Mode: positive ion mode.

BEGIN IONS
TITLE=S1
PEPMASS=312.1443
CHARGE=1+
70.0659 4 C4H8N+
84.0814 3
86.0971 3
100.0762 6 C5H10NO+
101.0602 19 C5H9O2+
116.0710 4
118.0866 100 C5H12NO2+
136.0620 3
165.0548 19 C9H9O3+
195.0655 41 C10H11O4+
END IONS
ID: Tentative composition C15H22NO6+. (p = 0.66). RT = 477 s

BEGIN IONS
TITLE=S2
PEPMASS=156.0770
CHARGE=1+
67.0551 6 C5H7+
69.0707 12 C5H9+
81.0706 16
93.0705 7
95.0861 9
97.0654 9
110.0718 100 C5H8N3+
111.0812 8
139.0754 6
156.0770 28 C6H10N3O2+ precursor
END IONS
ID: Composition C6H10N3O2+; not identified further. (p = 1.00). RT = 492 s

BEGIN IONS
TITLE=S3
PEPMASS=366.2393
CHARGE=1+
70.0660 14 C4H8N+
72.0816 10 C4H10N+
84.0815 17 C5H10N+
86.0971 15 C5H12N+
100.0762 79 C5H10NO+
116.0711 10 C5H10NO2+
129.1027 5 C6H13N2O+
250.1443 12 C14H20NO3+
349.2129 7 C19H29N2O4+
366.2392 100 C19H32N3O4+ precursor
END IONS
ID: C19H32N3O4+; most likely C19H31N3O4 as [M+H]+. No structure assigned. (p = 0.83). RT = 493 s.
Chance of each structure for C19H31N3O4 [M+H]+: COc1cc(CCC(=O)NCCCCNCCCNC(C)=O)ccc1O (in silico) 21%; none of these 79%

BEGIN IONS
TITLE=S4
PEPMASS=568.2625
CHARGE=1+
70.0659 9 C4H8N+
72.0815 36 C4H10N+
110.0717 22 C5H8N3+
136.0759 100 C8H10NO+
187.0717 19 C7H11N2O4+
223.1556 22
235.1443 8 C13H19N2O2+
251.1508 12
296.1512 12
304.1297 8 C15H18N3O4+
END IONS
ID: C25H38N5O10+; most likely C25H37N5O10 as [M+H]+. No structure assigned. (p = 0.90). RT = 498 s.
Chance of each structure for C25H37N5O10 [M+H]+: CC(C)C(NC(=O)C(Cc1ccc(O)cc1)NC(=O)CNC(=O)C(N)CCC(=O)O)C(=O)NC(C(=O)O)C(C)O (in silico) 13%; none of these 87%

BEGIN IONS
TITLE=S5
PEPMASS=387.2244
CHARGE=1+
70.0659 72 C4H8N+
72.0816 14 C4H10N+
84.0451 8 C4H6NO+
84.0815 17 C5H10N+
86.0971 29 C5H12N+
110.0718 7 C5H8N3+
116.0711 24 C5H10NO2+
143.1182 23 C7H15N2O+
171.1131 10 C8H15N2O2+
217.1187 100 C9H17N2O4+
END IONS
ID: C17H31N4O6+; most likely C17H30N4O6 as [M+H]+. No structure assigned. Likely class: Polypeptides. (p = 0.98). RT = 499 s.
Chance of each structure for C17H30N4O6 [M+H]+: CCC(C)C(NC(=O)CN)C(=O)N1CCCC1C(=O)NC(C(=O)O)C(C)O (in silico) 7%; CC(C)CC(NC(=O)CN)C(=O)N1CCCC1C(=O)NC(C(=O)O)C(C)O (in silico) 3%; none of these 90%

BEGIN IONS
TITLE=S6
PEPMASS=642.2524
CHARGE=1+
110.0717 41 C5H8N3+
116.0710 6 C5H10NO2+
156.0770 71 C6H10N3O2+
166.0616 6 C7H8N3O2+
207.1245 10
235.1191 96
239.1146 4
253.1297 100
257.1248 5
642.2489 18 C29H36N7O10+ precursor
END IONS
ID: C29H36N7O10+; most likely C29H35N7O10 as [M+H]+. No structure assigned. Likely class: Polypeptides. (p = 0.94). RT = 510 s.
Chance of each structure for C29H35N7O10 [M+H]+: O=C(O)CC(NC(=O)C(Cc1ccc(O)cc1)NC(=O)C1CCC(=O)N1)C(=O)N1CCCC1C(=O)NC(Cc1cnc[nH]1)C(=O)O (in silico) 15%; O=C(O)CC(NC(=O)C1CCC(=O)N1)C(=O)NC(Cc1ccc(O)cc1)C(=O)N1CCCC1C(=O)NC(Cc1cnc[nH]1)C(=O)O (in silico) 8%; none of these 77%

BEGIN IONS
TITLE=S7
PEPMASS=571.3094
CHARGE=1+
70.0659 82 C4H8N+
86.0971 42 C5H12N+
116.0711 26 C5H10NO2+
155.0818 54 C7H11N2O2+
217.1189 19 C9H17N2O4+
224.1033 55 C10H14N3O3+
242.1139 100 C10H16N3O4+
309.1926 25
327.2035 44
337.1874 23
END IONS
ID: C25H43N6O9+; most likely C25H42N6O9 as [M+H]+. No structure assigned. Likely class: Polypeptides. (p = 0.99). RT = 519 s

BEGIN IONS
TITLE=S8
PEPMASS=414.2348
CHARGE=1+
70.0659 51 C4H8N+
72.0816 23 C4H10N+
84.0815 27 C5H10N+
86.0971 100 C5H12N+
88.0400 30 C3H6NO2+
116.0710 40 C5H10NO2+
129.1026 18 C6H13N2O+
183.1133 23 C9H15N2O2+
200.1398 74 C9H18N3O2+
204.1347 21 C8H18N3O3+
END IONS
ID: C18H32N5O6+; most likely C18H31N5O6 as [M+H]+. No structure assigned. (p = 0.97). RT = 519 s

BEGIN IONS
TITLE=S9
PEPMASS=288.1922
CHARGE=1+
72.0816 100 C4H10N+
84.0815 18 C5H10N+
86.0971 74 C5H12N+
129.1026 12 C6H13N2O+
132.1023 18 C6H14NO2+
143.1183 19 C7H15N2O+
157.0975 17 C7H13N2O2+
189.1238 37 C8H17N2O3+
229.0976 24
271.1201 17
END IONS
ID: C13H26N3O4+; most likely C13H25N3O4 as [M+H]+. No structure assigned. Likely class: Polypeptides. (p = 0.97). RT = 522 s.
Chance of each structure for C13H25N3O4 [M+H]+: Val-Gly-Ile, CCC(C)C(NC(=O)CNC(=O)C(N)C(C)C)C(=O)O 27%; Val-Gly-Leu, CC(C)CC(NC(=O)CNC(=O)C(N)C(C)C)C(=O)O 9%; none of these 64%

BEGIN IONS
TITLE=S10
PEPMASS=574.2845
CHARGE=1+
86.0970 32 C5H12N+
183.1132 18 C9H15N2O2+
200.1396 100 C9H18N3O2+
211.1081 24 C10H15N2O3+
213.1236 14 C10H17N2O3+
228.1344 63 C10H18N3O3+
230.0773 27 C8H12N3O5+
284.1245 28 C12H18N3O5+
343.1617 16
344.1548 14
END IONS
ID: C23H40N7O10+; most likely C23H39N7O10 as [M+H]+. No structure assigned. Likely class: Carboxylic acids and derivatives. (p = 0.93). RT = 525 s

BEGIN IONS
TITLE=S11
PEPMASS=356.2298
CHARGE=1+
70.0659 22 C4H8N+
84.0814 15 C5H10N+
86.0971 18 C5H12N+
116.0710 47 C5H10NO2+
138.0553 14 C7H8NO2+
142.0977 25 C6H12N3O+
196.1449 11 C10H18N3O+
241.1662 14 C11H21N4O2+
259.1768 12 C11H23N4O3+
356.2285 100 C16H30N5O4+ precursor
END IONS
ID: C16H30N5O4+; most likely C16H29N5O4 as [M+H]+. No structure assigned. Likely class: Carboxylic acids and derivatives. (p = 0.99). RT = 525 s.
Chance of each structure for C16H29N5O4 [M+H]+: CC(C)C(NC(=O)CCCCN=C(N)N)C(=O)N1CCCC1C(=O)O (in silico) 13%; none of these 87%

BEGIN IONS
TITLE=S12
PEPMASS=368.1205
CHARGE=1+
70.0660 14 C4H8N+
72.0816 7 C4H10N+
84.0815 12 C5H10N+
86.0971 12 C5H12N+
116.0710 8 C5H10NO2+
252.0731 100 C9H10N5O4+
281.1502 43
282.1534 38
350.1344 9
351.1379 14
END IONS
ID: C14H18N5O7+; most likely C14H17N5O7 as [M+H]+. No structure assigned. (p = 0.99). RT = 529 s.
Chance of each structure for C14H17N5O7 [M+H]+: O=C(O)CC(Nc1ncnc2c1ncn2C1CC(O)C(CO)O1)C(=O)O (in silico) 22%; none of these 78%

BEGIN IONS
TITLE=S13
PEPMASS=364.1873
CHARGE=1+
70.0659 100 C4H8N+
84.0815 21 C5H10N+
86.0971 36 C5H12N+
114.0666 82 C4H8N3O+
116.0710 25
120.0811 23 C8H10N+
129.1026 23 C6H13N2O+
177.0550 19 C10H9O3+
217.1185 53 C9H17N2O4+
229.1551 20 C11H21N2O3+
END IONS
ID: Composition C18H26N3O5+; not identified further. This ion alone may not settle the call. (p = 0.92). RT = 531 s

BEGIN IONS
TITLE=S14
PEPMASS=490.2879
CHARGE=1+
70.0660 64 C4H8N+
86.0971 59 C5H12N+
116.0711 48 C5H10NO2+
143.1182 100 C7H15N2O+
171.1132 62 C8H15N2O2+
175.1080 47 C7H15N2O3+
185.0926 51 C8H13N2O3+
203.1031 67 C8H15N2O4+
219.1344 43 C9H19N2O4+
273.0732 58 C10H13N2O7+
END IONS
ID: C21H40N5O8+; most likely C21H39N5O8 as [M+H]+. No structure assigned. Likely class: Carboxylic acids and derivatives. (p = 0.99). RT = 533 s

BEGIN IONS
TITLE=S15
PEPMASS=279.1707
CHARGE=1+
57.0709 12 C4H9+
70.0660 16 C4H8N+
72.0816 10 C4H10N+
84.0816 34 C5H10N+
86.0972 17 C5H12N+
116.0712 14 C5H10NO2+
120.0813 7 C8H10N+
130.0868 8 C6H12NO2+
149.0237 100 C8H5O3+
177.0552 70 C10H9O3+
END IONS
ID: C15H23N2O3+; most likely C15H22N2O3 as [M+H]+. No structure assigned. (p = 0.91). RT = 534 s.
Chance of each structure for C15H22N2O3 [M+H]+: Feruloylcadaverine, COc1cc(C=CC(=O)NCCCCCN)ccc1O 22%; none of these 78%

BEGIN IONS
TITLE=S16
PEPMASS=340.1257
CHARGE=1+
70.0660 10 C4H8N+
84.0815 9 C5H10N+
86.0972 6 C5H12N+
116.0711 6 C5H10NO2+
117.0552 6 C5H9O3+
178.0728 40 C7H8N5O+
205.0979 7 C11H13N2O2+
224.0781 100 C8H10N5O3+
294.0551 7
322.1403 5
END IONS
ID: C13H18N5O6+; most likely C13H17N5O6 as [M+H]+. No structure assigned. Likely class: Purine nucleosides. (p = 0.98). RT = 534 s.
Chance of each structure for C13H17N5O6 [M+H]+: CC(Nc1nc2c(ncn2C2CC(O)C(CO)O2)c(=O)[nH]1)C(=O)O 34%; none of these 66%

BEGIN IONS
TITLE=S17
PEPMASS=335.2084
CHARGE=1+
70.0660 6 C4H8N+
72.0816 4 C4H10N+
84.0815 7 C5H10N+
86.0971 9 C5H12N+
116.0711 6 C5H10NO2+
120.0812 3 C8H10N+
274.1921 14 C16H24N3O+
289.2028 62 C16H25N4O+
291.2186 7 C16H27N4O+
335.2081 100 C17H27N4O3+ precursor
END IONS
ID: Formula only (level 4): C17H26N4O3, [M+H]+. RT = 535 s

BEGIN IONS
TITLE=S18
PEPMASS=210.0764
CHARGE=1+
70.0659 6 C4H8N+
84.0815 5
105.0341 5 C7H5O+
136.0760 2
156.1154 7
157.1231 2
164.0704 2
182.0815 73 C9H12NO3+
183.0862 2
210.0764 100 C10H12NO4+ precursor
END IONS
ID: C10H12NO4+; most likely C10H11NO4 as [M+H]+. No structure assigned. (p = 0.74). RT = 536 s

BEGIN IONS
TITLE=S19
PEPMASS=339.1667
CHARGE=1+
70.0660 17 C4H8N+
72.0816 7 C4H10N+
84.0815 18 C5H10N+
86.0971 10 C5H12N+
110.0718 6 C5H8N3+
116.0710 9 C5H10NO2+
188.0827 9 C10H10N3O+
294.0551 8
322.1403 100 C15H20N3O5+
339.1649 10 C15H23N4O5+ precursor
END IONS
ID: Best formula C15H22N4O5 as [M+H]+; not identified further. RT = 537 s

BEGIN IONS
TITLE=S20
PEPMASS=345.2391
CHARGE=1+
70.0660 26 C4H8N+
72.0816 23 C4H10N+
84.0815 69 C5H10N+
86.0971 32 C5H12N+
116.0710 38 C5H10NO2+
129.1026 15 C6H13N2O+
130.0866 100 C6H12NO2+
156.0770 19
282.2074 18 C16H28NO3+
345.2396 66 C17H33N2O5+ precursor
END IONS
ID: C17H33N2O5+; most likely C17H32N2O5 as [M+H]+. No structure assigned. (p = 0.81). RT = 538 s.
Chance of each structure for C17H32N2O5 [M+H]+: NCCCCC(NC(=O)CCCCCCCCCC(=O)O)C(=O)O (in silico) 7%; NC(CCCCNC(=O)CCCCCCCCCC(=O)O)C(=O)O (in silico) 3%; none of these 90%

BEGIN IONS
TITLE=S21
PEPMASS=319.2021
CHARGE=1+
70.0660 11 C4H8N+
84.0815 16 C5H10N+
86.0971 9 C5H12N+
110.0719 5
116.0711 9 C5H10NO2+
130.0867 7 C6H12NO2+
148.1124 11 C10H14N+
277.1302 9
277.1920 5 C16H25N2O2+
319.2023 100 C18H27N2O3+ precursor
END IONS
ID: Formula C18H26N2O3 ([M+H]+), rings plus double bonds: 7. No structure assigned. RT = 540 s

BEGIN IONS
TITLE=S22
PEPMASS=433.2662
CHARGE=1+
70.0660 63 C4H8N+
72.0816 49 C4H10N+
74.0608 41 C3H8NO+
84.0815 39 C5H10N+
86.0971 53 C5H12N+
116.0711 28 C5H10NO2+
173.1289 33 C8H17N2O2+
187.1446 100 C9H19N2O2+
215.1395 29 C10H19N2O3+
219.1342 38 C9H19N2O4+
END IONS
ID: C19H37N4O7+; most likely C19H36N4O7 as [M+H]+. No structure assigned. (p = 0.95). RT = 546 s

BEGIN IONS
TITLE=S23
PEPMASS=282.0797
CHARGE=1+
61.0114 2 C2H5S+
70.0659 2 C4H8N+
84.0814 4 C5H10N+
86.0971 2 C5H12N+
116.0710 1 C5H10NO2+
120.0811 1 C8H10N+
188.0709 10 C11H10NO2+
234.0763 22 C12H12NO4+
236.0741 22 C12H14NO2S+
282.0797 100 C13H16NO4S+ precursor
END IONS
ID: Tentative composition C13H16NO4S+. (p = 0.58). RT = 546 s

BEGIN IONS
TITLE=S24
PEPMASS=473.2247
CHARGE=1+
70.0659 100 C4H8N+
84.0815 16 C5H10N+
86.0971 43 C5H12N+
102.0555 46 C4H8NO2+
185.0924 73 C8H13N2O3+
197.1290 16 C10H17N2O2+
213.0874 41 C9H13N2O4+
227.1030 18 C10H15N2O4+
243.1343 20 C11H19N2O4+
245.1137 25 C10H17N2O5+
END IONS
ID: C20H33N4O9+; most likely C20H32N4O9 as [M+H]+. No structure assigned. (p = 0.98). RT = 552 s

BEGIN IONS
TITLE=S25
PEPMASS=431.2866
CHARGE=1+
70.0659 30 C4H8N+
72.0815 17 C4H10N+
84.0815 13 C5H10N+
86.0970 100 C5H12N+
116.0710 12 C5H10NO2+
170.0603 8 C11H8NO+
173.1287 58 C8H17N2O2+
201.1238 33 C9H17N2O3+
217.0645 10
231.1706 16 C11H23N2O3+
END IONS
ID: C20H39N4O6+; most likely C20H38N4O6 as [M+H]+. No structure assigned. (p = 0.93). RT = 552 s

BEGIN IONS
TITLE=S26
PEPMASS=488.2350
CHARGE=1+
70.0659 100 C4H8N+
72.0816 18 C4H10N+
86.0971 19 C5H12N+
116.0710 9 C5H10NO2+
157.0974 14 C7H13N2O2+
185.0925 17 C8H13N2O3+
201.1238 8 C9H17N2O3+
219.1343 7 C9H19N2O4+
224.1034 12 C10H14N3O3+
316.1874 12 C14H26N3O5+
END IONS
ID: C20H34N5O9+; most likely C20H33N5O9 as [M+H]+. No structure assigned. (p = 1.00). RT = 553 s

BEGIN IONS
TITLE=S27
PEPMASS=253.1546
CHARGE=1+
70.0660 21 C4H8N+
84.0451 13 C4H6NO+
84.0815 65 C5H10N+
86.0971 15 C5H12N+
110.0718 35
130.0867 20 C6H12NO2+
148.1124 100 C10H14N+
156.0771 15
193.1116 61
211.1447 85 C11H19N2O2+
END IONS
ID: Composition C13H21N2O3+; not identified further. Likely class: Carboxylic acids and derivatives. (p = 0.94). RT = 562 s

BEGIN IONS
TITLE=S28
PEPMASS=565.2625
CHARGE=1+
70.0660 23 C4H8N+
72.0816 24 C4H10N+
84.0451 27 C4H6NO+
101.0715 100 C4H9N2O+
120.0812 44 C8H10N+
145.0611 19 C5H9N2O3+
172.0721 26 C6H10N3O3+
173.0561 46 C6H9N2O4+
190.0827 41 C6H12N3O4+
301.1149 34 C11H17N4O6+
END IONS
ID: C25H37N6O9+; most likely C25H36N6O9 as [M+H]+. No structure assigned. Likely class: Polypeptides. (p = 1.00). RT = 563 s.
Chance of each structure for C25H36N6O9 [M+H]+: CC(C)C(NC(=O)C(Cc1ccccc1)NC(=O)C(CCC(N)=O)NC(=O)CNC(=O)C(N)CC(=O)O)C(=O)O (in silico) 18%; none of these 82%

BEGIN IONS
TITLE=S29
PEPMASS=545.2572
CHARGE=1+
70.0659 24 C4H8N+
86.0970 100 C5H12N+
116.0710 27 C5H10NO2+
127.0504 36 C5H7N2O2+
145.0609 25 C5H9N2O3+
200.1397 35 C9H18N3O2+
271.1040 22
299.0990 53
317.1096 28 C11H17N4O7+
402.1991 27 C16H28N5O7+
END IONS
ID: C22H37N6O10+; most likely C22H36N6O10 as [M+H]+. No structure assigned. (p = 0.97). RT = 564 s

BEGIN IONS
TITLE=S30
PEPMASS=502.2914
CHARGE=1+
72.0815 41 C4H10N+
137.0597 8 C8H9O2+
235.1442 18 C13H19N2O2+
236.1279 100 C13H18NO3+
250.1438 10 C14H20NO3+
306.2178 10 C17H28N3O2+
307.2014 12 C17H27N2O3+
324.2284 8 C17H30N3O3+
485.2655 7 C27H37N2O6+
502.2918 20 C27H40N3O6+ precursor
END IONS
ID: C27H40N3O6+; most likely C27H39N3O6 as [M+H]+. No structure assigned. Likely class: Phenols. (p = 0.96). RT = 565 s.
Chance of each structure for C27H39N3O6 [M+H]+: COc1cc(CCC(=O)NCCCCNCCCNC(=O)CCc2ccc(O)c(OC)c2)ccc1O (in silico) 16%; COc1ccc(CCC(=O)NCCCCNCCCNC(=O)CCc2ccc(OC)c(O)c2)cc1O (in silico) 3%; none of these 81%

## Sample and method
Source given for the study: C57BL/6
Mass spectrometer: Q-Exactive
Preparation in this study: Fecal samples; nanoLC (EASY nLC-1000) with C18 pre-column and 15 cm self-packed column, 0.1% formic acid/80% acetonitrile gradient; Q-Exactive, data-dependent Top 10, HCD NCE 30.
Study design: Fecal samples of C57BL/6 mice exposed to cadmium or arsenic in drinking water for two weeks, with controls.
Sample metadata: method: nanoLC Q-Exactive positive DDA
Project: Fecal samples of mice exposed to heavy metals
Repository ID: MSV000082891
